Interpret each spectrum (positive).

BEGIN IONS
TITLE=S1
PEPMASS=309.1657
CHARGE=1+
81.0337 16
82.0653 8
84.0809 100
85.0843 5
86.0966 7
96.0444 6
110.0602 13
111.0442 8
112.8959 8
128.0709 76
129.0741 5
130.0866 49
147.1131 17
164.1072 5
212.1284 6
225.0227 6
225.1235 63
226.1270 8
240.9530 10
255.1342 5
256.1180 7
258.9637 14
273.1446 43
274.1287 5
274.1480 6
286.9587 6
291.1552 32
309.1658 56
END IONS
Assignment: Putatively fructosyl-lysine (C12H24N2O7, [M+H]+): NC(CCCCNCC(=O)C(O)C(O)C(O)CO)C(=O)O A positional isomer or stereoisomer could give the same spectrum. It comes off at 0.2 min.
Fragment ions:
  81.0337 C5H5O+
  82.0653 C5H8N+
  84.0809 C5H10N+
  86.0966 C5H12N+
  96.0444 C5H6NO+
  110.0602 C6H8NO+
  111.0442 C6H7O2+
  128.0709 C6H10NO2+
  130.0866 C6H12NO2+
  147.1131 C6H15N2O2+
  164.1072 C10H14NO+
  212.1284 C11H18NO3+
  225.1235 C11H17N2O3+
  255.1342 C12H19N2O4+
  256.1180 C12H18NO5+
  273.1446 C12H21N2O5+
  291.1552 C12H23N2O6+
  309.1658 C12H25N2O7+ (precursor)

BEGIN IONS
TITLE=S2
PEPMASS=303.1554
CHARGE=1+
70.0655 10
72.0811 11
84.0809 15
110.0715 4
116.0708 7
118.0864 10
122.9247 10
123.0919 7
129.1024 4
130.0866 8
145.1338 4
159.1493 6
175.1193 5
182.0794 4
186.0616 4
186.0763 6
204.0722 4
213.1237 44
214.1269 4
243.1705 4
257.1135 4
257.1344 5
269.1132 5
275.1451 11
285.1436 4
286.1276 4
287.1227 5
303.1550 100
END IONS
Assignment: Ion formula probably C13H23N2O6+. Confidence 0.69. It comes off at 0.2 min.
Fragment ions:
  70.0655 C4H8N+
  72.0811 C4H10N+
  84.0809 C5H10N+
  116.0708 C5H10NO2+
  118.0864 C5H12NO2+
  123.0919 C7H11N2+
  129.1024 C6H13N2O+
  130.0866 C6H12NO2+
  145.1338 C7H17N2O+
  159.1493 C8H19N2O+
  186.0763 C8H12NO4+
  213.1237 C10H17N2O3+
  257.1135 C11H17N2O5+
  269.1132 C12H17N2O5+
  303.1550 C13H23N2O6+ (precursor)

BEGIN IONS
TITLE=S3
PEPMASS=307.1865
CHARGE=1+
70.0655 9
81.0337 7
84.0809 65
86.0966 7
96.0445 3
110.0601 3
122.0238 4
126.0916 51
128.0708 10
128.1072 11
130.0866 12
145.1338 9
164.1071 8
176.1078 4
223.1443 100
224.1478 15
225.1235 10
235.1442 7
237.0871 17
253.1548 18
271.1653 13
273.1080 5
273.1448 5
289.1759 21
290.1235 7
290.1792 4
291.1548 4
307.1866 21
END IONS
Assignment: Ion C13H27N2O6+, likely [M+H]+ of C13H26N2O6; structure open. Confidence 0.96. It comes off at 0.3 min.
Structure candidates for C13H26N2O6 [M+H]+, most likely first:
  CC(=O)NCCCCCNCC(=O)C(O)C(O)C(O)CO (in silico) (0.18)
  CC(=O)NCCCCCNCC1(O)OC(CO)C(O)C1O (in silico) (0.03)
  none of these (0.79)
Fragment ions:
  70.0655 C4H8N+
  81.0337 C5H5O+
  84.0809 C5H10N+
  86.0966 C5H12N+
  126.0916 C7H12NO+
  128.0708 C6H10NO2+
  128.1072 C7H14NO+
  130.0866 C6H12NO2+
  145.1338 C7H17N2O+
  164.1071 C10H14NO+
  176.1078 C11H14NO+
  223.1443 C12H19N2O2+
  225.1235 C11H17N2O3+
  235.1442 C13H19N2O2+
  253.1548 C13H21N2O3+
  271.1653 C13H23N2O4+
  273.1448 C12H21N2O5+
  289.1759 C13H25N2O5+
  307.1866 C13H27N2O6+ (precursor)

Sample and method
Species: Homo sapiens
Instrument: Q Exactive
Study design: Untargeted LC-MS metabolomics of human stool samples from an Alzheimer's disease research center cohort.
Material: stool
Dataset: U19 Stanford ADRC Samples
